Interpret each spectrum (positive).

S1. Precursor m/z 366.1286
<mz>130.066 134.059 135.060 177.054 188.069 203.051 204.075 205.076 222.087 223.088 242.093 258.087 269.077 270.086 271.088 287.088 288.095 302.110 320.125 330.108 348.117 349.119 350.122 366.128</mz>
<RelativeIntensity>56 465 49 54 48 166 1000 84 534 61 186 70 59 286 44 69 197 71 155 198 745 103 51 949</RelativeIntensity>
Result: Ion formula C16H20N3O7+; adduct and structure open. Retention 52 s.
Peak assignments: 130.066 C9H8N+ | 134.059 C8H8NO+ | 177.054 C10H9O3+ loss of C6H11N3O4 | 188.069 C11H10NO2+ loss of C5H10N2O5 | 204.075 C10H10N3O2+ loss of C6H10O5 | 222.087 C10H12N3O3+ loss of C6H8O4 | 258.087 C13H12N3O3+ loss of C3H8O4 | 269.077 C11H13N2O6+ loss of C5H7NO | 270.086 C14H12N3O3+ loss of C2H8O4 | 288.095 C14H14N3O4+ loss of C2H6O3 | 320.125 C15H18N3O5+ loss of CH2O2 | 330.108 C16H16N3O5+ loss of 2 H2O | 348.117 C16H18N3O6+ loss of H2O | 366.128 C16H20N3O7+ precursor

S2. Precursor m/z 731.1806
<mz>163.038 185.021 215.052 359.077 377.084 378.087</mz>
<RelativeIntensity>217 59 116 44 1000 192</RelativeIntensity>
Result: Ion formula C32H36NaO18+; adduct and structure open. Likely class: Organooxygen compounds. Retention 54 s.
Peak assignments: 163.038 C9H7O3+ | 185.021 C9H6NaO3+ | 215.052 C7H12NaO6+

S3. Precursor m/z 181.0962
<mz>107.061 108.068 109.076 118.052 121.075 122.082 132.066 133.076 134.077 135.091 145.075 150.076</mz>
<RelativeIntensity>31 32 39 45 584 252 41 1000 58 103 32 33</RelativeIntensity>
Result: Ion formula C9H13N2O2+; adduct and structure open. Retention 63 s.
Peak assignments: 121.075 C7H9N2+ loss of C2H4O2 | 133.076 C8H9N2+ loss of CH4O2 | 135.091 C8H11N2+ loss of CH2O2

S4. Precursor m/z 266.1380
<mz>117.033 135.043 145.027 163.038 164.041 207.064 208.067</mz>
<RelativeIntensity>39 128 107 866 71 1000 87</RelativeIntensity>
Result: C14H20NO4, seen as [M]+. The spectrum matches Caffeoylcholine, C[N+](C)(C)CCOC(=O)C=Cc1ccc(O)c(O)c1 (MSI level 2). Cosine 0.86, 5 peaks. Retention 63 s.
Peak assignments: 117.033 C8H5O+ loss of C6H15NO3 | 135.043 C8H7O2+ loss of C6H13NO2 | 145.027 C9H5O2+ loss of C5H15NO2 | 163.038 C9H7O3+ caffeoyl acylium | 207.064 C11H11O4+ loss of C3H9N

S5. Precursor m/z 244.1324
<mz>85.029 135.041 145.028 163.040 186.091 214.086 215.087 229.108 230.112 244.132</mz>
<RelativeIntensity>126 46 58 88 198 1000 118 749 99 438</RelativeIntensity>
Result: C15H18NO2+; most likely C15H17NO2 as [M+H]+. No structure assigned. Retention 97 s.
Ranked candidates for C15H17NO2 [M+H]+: 13% 5,8-dimethoxy-1,2,3,4-tetrahydroacridine, COc1ccc(OC)c2nc3c(cc12)CCCC3 | 87% none of these
Peak assignments: 85.029 C4H5O2+ loss of C11H13N | 145.028 C9H5O2+ loss of C6H13N | 186.091 C12H12NO+ loss of C3H6O | 214.086 C13H12NO2+ loss of C2H6 | 244.132 C15H18NO2+ precursor

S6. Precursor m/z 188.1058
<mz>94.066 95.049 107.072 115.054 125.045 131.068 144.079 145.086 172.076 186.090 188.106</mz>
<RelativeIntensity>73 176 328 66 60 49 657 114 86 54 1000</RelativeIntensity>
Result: Ion formula C12H14NO+; adduct and structure open. Likely class: Pyridines and derivatives. Retention 99 s.
Peak assignments: 94.066 C6H8N+ loss of C6H6O | 95.049 C6H7O+ loss of C6H7N | 115.054 C9H7+ loss of C3H7NO | 144.079 C10H10N+ loss of C2H4O | 172.076 C11H10NO+ loss of CH4 | 188.106 C12H14NO+ precursor

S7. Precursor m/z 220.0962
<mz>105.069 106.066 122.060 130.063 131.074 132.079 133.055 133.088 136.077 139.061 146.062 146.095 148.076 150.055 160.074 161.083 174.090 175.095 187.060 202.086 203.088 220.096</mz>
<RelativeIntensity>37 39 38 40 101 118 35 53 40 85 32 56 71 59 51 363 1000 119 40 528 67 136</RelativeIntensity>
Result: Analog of 1-Methylindole-3-carboxylic acid (Cn1cc(C(=O)O)c2ccccc21); mass difference +44.0262, +C2H4O. 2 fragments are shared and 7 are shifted. So [M+H]+ of C12H13NO3. Treat the relationship as a lead only. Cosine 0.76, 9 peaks. Retention 117 s.
Peak assignments: 132.079 C9H10N+ loss of C3H4O3 | 160.074 C10H10NO+ loss of C2H4O2 | 174.090 C11H12NO+ loss of CH2O2 | 202.086 C12H12NO2+ loss of H2O | 220.096 C12H14NO3+ precursor

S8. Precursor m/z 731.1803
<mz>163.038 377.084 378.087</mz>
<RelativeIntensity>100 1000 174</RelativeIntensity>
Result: Ion formula C32H36NaO18+; adduct and structure open. Likely class: Organooxygen compounds. Retention 128 s.
Peak assignments: 163.038 C9H7O3+

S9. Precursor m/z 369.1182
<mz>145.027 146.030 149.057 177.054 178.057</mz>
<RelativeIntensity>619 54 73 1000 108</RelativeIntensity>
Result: [M+H]+ of 4-Feruloylquinic acid (C17H20O9); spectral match. COc1cc(C=CC(=O)OC2C(O)CC(O)(C(=O)O)CC2O)ccc1O The isomer Methyl chlorogenate (COC(=O)C1(O)CC(O)C(O)C(OC(=O)C=Cc2ccc(O)c(O)c2)C1) fits about as well. Belongs to Organic oxygen compounds > Organooxygen compounds. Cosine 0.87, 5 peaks. Retention 140 s.
Peak assignments: 145.027 C9H5O2+ | 177.054 C10H9O3+ loss of C7H12O6

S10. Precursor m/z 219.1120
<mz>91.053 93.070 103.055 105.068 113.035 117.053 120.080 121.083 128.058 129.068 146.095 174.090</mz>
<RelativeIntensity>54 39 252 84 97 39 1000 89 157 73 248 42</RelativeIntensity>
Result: C12H15N2O2+; most likely C12H14N2O2 as [M+H]+. No structure assigned. Likely class: Carboxylic acids and derivatives. Retention 172 s.
Ranked candidates for C12H14N2O2 [M+H]+: 45% Cyclo(L-Phe-Ala), CC1NC(=O)C(Cc2ccccc2)NC1=O | 55% none of these
Peak assignments: 91.053 C7H7+ loss of C5H8N2O2 | 103.055 C8H7+ loss of C4H8N2O2 | 113.035 C4H5N2O2+ loss of C8H10 | 120.080 C8H10N+ loss of C4H5NO2 | 129.068 C10H9+ loss of C2H6N2O2 | 146.095 C10H12N+ loss of C2H3NO2 | 174.090 C11H12NO+ loss of CH3NO

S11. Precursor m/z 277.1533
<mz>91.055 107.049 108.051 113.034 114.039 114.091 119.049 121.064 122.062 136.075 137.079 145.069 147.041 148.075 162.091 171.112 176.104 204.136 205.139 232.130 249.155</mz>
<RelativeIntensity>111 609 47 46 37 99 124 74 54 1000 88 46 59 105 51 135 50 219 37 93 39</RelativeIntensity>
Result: C15H20N2O3, [M+H]+: Cyclo(Tyr-Leu) or an isomer (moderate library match). CC(C)CC1NC(=O)C(Cc2ccc(O)cc2)NC1=O. (Carboxylic acids and derivatives). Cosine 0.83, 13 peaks. Retention 186 s.
Peak assignments: 107.049 C7H7O+ loss of C8H14N2O2 | 113.034 C4H5N2O2+ loss of C11H16O | 114.091 C6H12NO+ loss of C9H9NO2 | 119.049 C8H7O+ loss of C7H14N2O2 | 121.064 C8H9O+ loss of C7H12N2O2 | 136.075 C8H10NO+ loss of C7H11NO2 | 148.075 C9H10NO+ loss of C6H11NO2 | 171.112 C8H15N2O2+ loss of C7H6O | 204.136 C13H18NO+ loss of C2H3NO2

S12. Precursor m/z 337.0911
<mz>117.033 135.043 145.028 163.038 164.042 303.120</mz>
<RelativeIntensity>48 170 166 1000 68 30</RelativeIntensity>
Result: C16H17O8+; most likely C16H16O8 as [M+H]+. No structure assigned. Likely class: Cinnamic acids and derivatives. Retention 198 s.
Ranked candidates for C16H16O8 [M+H]+: 14% Dactylifric acid, O=C(C=Cc1ccc(O)c(O)c1)OC1C=C(C(=O)O)CC(O)C1O | 9% 3-Caffeoylquinic acid lactone, O=C(C=Cc1ccc(O)c(O)c1)OC1CC2(O)CC(OC2=O)C1O | 7% 4-o-caffeoylshikimic acid, O=C(C=Cc1ccc(O)c(O)c1)OC1C(O)C=C(C(=O)O)CC1O | 5% O=C(C=Cc1ccc(O)c(O)c1)OC12CC(O)C(O)C(C1)OC2=O | 65% none of these
Peak assignments: 117.033 C8H5O+ | 135.043 C8H7O2+ | 145.028 C9H5O2+ loss of C7H12O6 | 163.038 C9H7O3+ loss of C7H10O5

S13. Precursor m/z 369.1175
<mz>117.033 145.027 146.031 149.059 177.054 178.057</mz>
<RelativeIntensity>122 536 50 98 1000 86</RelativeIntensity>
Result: 3-O-Feruloylquinic acid, COc1cc(C=CC(=O)OC2CC(O)(C(=O)O)CC(O)C2O)ccc1O or a close isomer (C17H20O9, [M+H]+). Likely class: Organooxygen compounds. Retention 204 s.
Ranked candidates for C17H20O9 [M+H]+: 37% 3-O-Feruloylquinic acid, COc1cc(C=CC(=O)OC2CC(O)(C(=O)O)CC(O)C2O)ccc1O | 8% COc1ccc(C=CC(=O)OC2CC(O)(C(=O)O)CC(O)C2O)cc1O | 4% 4-Feruloylquinic acid, COc1cc(C=CC(=O)OC2C(O)CC(O)(C(=O)O)CC2O)ccc1O | 51% none of these
Peak assignments: 117.033 C8H5O+ | 145.027 C9H5O2+ | 149.059 C9H9O2+ | 177.054 C10H9O3+ loss of C7H12O6

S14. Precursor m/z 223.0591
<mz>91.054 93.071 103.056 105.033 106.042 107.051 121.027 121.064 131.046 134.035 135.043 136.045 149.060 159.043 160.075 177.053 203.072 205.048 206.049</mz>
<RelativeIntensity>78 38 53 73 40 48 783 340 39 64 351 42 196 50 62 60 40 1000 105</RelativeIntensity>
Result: C11H11O5+; most likely C11H10O5 as [M+H]+. No structure assigned. Retention 210 s.
Peak assignments: 91.054 C7H7+ loss of C4H4O5 | 105.033 C7H5O+ loss of C4H6O4 | 121.027 C7H5O2+ loss of C4H6O3 | 121.064 C8H9O+ loss of C3H2O4 | 135.043 C8H7O2+ loss of C3H4O3 | 149.060 C9H9O2+ loss of C2H2O3 | 159.043 C10H7O2+ loss of CH2O2 + H2O | 177.053 C10H9O3+ loss of CH2O2 | 205.048 C11H9O4+ loss of H2O

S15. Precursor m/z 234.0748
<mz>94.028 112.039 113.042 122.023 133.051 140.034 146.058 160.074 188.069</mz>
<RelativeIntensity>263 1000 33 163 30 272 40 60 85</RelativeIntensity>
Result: C12H12NO4+; most likely C12H11NO4 as [M+H]+. No structure assigned. Retention 216 s.
Peak assignments: 94.028 C5H4NO+ loss of C7H8O3 | 112.039 C5H6NO2+ loss of C7H6O2 | 122.023 C6H4NO2+ loss of C6H8O2 | 140.034 C6H6NO3+ loss of C6H6O | 160.074 C10H10NO+ loss of C2H2O3 | 188.069 C11H10NO2+ loss of CH2O2

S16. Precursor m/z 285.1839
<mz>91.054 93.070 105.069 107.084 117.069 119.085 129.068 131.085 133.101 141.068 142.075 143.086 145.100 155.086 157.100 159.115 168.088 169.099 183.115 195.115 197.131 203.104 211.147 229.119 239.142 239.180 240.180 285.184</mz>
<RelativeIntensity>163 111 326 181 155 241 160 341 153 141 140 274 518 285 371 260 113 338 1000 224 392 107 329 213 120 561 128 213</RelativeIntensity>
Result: Ion formula C19H25O2+; adduct and structure open. Retention 224 s.
Peak assignments: 91.054 C7H7+ loss of C12H18O2 | 93.070 C7H9+ loss of C12H16O2 | 105.069 C8H9+ loss of C11H16O2 | 107.084 C8H11+ loss of C11H14O2 | 117.069 C9H9+ loss of C10H16O2 | 119.085 C9H11+ loss of C10H14O2 | 131.085 C10H11+ loss of C9H14O2 | 133.101 C10H13+ loss of C9H12O2 | 141.068 C11H9+ loss of C8H16O2 | 143.086 C11H11+ loss of C8H14O2 | 145.100 C11H13+ loss of C8H12O2 | 155.086 C12H11+ loss of C7H14O2 | 157.100 C12H13+ loss of C7H12O2 | 159.115 C12H15+ loss of C7H10O2 | 169.099 C13H13+ loss of C6H12O2 | 183.115 C14H15+ loss of C5H10O2 | 195.115 C15H15+ loss of C4H10O2 | 197.131 C15H17+ loss of C4H8O2 | 203.104 C13H15O2+ loss of C6H10 | 211.147 C16H19+ loss of C3H6O2 | 239.142 C17H19O+ loss of C2H6O | 239.180 C18H23+ loss of CH2O2 | 285.184 C19H25O2+ precursor

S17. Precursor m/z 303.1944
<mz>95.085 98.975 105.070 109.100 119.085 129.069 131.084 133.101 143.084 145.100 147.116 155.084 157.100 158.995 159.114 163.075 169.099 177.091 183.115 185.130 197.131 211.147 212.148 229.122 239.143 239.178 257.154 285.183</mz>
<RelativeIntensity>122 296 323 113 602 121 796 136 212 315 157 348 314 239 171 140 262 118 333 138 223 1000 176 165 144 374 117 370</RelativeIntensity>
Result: Ion formula C19H27O3+; adduct and structure open. Retention 224 s.
Peak assignments: 95.085 C7H11+ | 105.070 C8H9+ loss of C11H18O3 | 109.100 C8H13+ loss of C11H14O3 | 119.085 C9H11+ loss of C10H16O3 | 129.069 C10H9+ loss of C9H18O3 | 131.084 C10H11+ loss of C9H16O3 | 133.101 C10H13+ loss of C9H14O3 | 143.084 C11H11+ loss of C8H16O3 | 145.100 C11H13+ loss of C8H14O3 | 147.116 C11H15+ loss of C8H12O3 | 155.084 C12H11+ loss of C7H16O3 | 157.100 C12H13+ loss of C7H14O3 | 163.075 C10H11O2+ loss of C9H16O | 177.091 C11H13O2+ loss of C8H14O | 183.115 C14H15+ loss of C5H12O3 | 197.131 C15H17+ loss of C4H10O3 | 211.147 C16H19+ loss of C3H8O3 | 229.122 C15H17O2+ loss of C4H10O | 239.143 C17H19O+ loss of C2H8O2 | 239.178 C18H23+ loss of CH2O2 + H2O | 257.154 C17H21O2+ loss of C2H6O | 285.183 C19H25O2+ loss of H2O

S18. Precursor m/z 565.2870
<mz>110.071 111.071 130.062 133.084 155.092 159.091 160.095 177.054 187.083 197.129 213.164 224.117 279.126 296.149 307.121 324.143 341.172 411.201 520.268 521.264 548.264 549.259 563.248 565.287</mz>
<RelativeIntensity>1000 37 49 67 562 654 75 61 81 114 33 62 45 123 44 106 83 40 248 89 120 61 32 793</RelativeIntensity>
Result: C28H37N8O5+; most likely C28H36N8O5 as [M+H]+. No structure assigned. Likely class: Polypeptides. Retention 228 s.
Ranked candidates for C28H36N8O5 [M+H]+: 12% CC(C)CC(NC(=O)C1CCC(=O)N1)C(=O)NC(Cc1c[nH]c2ccccc12)C(=O)NC(Cc1cnc[nH]1)C(N)=O (in silico) | 6% CCC(C)C(NC(=O)C1CCC(=O)N1)C(=O)NC(Cc1c[nH]c2ccccc12)C(=O)NC(Cc1cnc[nH]1)C(N)=O (in silico) | 82% none of these
Peak assignments: 110.071 C5H8N3+ | 155.092 C6H11N4O+ | 159.091 C10H11N2+ | 177.054 C10H9O3+ | 197.129 C10H17N2O2+ | 224.117 C14H14N3+ | 307.121 C22H15N2+ | 520.268 C27H34N7O4+ loss of CH3NO | 521.264 C26H33N8O4+ loss of C2H4O | 548.264 C28H34N7O5+ loss of NH3 | 549.259 C27H33N8O5+ loss of CH4 | 565.287 C28H37N8O5+ precursor

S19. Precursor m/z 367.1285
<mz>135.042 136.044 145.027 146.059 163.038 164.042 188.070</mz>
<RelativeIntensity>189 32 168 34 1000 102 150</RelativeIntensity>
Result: Tentative: N-Caffeoyltryptophan (C20H18N2O5, [M+H]+), O=C(C=Cc1ccc(O)c(O)c1)NC(Cc1c[nH]c2ccccc12)C(=O)O, or a close isomer. Belongs to Organic acids and derivatives / Carboxylic acids and derivatives. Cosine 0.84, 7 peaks. Retention 267 s.
Peak assignments: 135.042 C8H7O2+ | 145.027 C9H5O2+ | 146.059 C9H8NO+ | 163.038 C9H7O3+ | 188.070 C11H10NO2+ loss of C9H9NO3

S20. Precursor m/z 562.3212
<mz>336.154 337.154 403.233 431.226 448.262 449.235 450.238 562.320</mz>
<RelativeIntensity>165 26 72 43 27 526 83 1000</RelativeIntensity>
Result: C26H45N5NaO7+; most likely C26H45N5O7 as [M+Na]+. No structure assigned. Retention 280 s.
Peak assignments: 448.262 C23H39NNaO6+ loss of C3H6N4O | 562.320 C26H45N5NaO7+ precursor

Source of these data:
Source given for the study: food metagenome
MS platform: maXis
Method: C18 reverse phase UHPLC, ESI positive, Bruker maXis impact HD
Setting: solid material, frozen
Food category: food_source_complex
Extract: ethanol-water (19:1)
Material: Candy_NFS
Dataset: GFOP - Food - Beverage - Data set 1
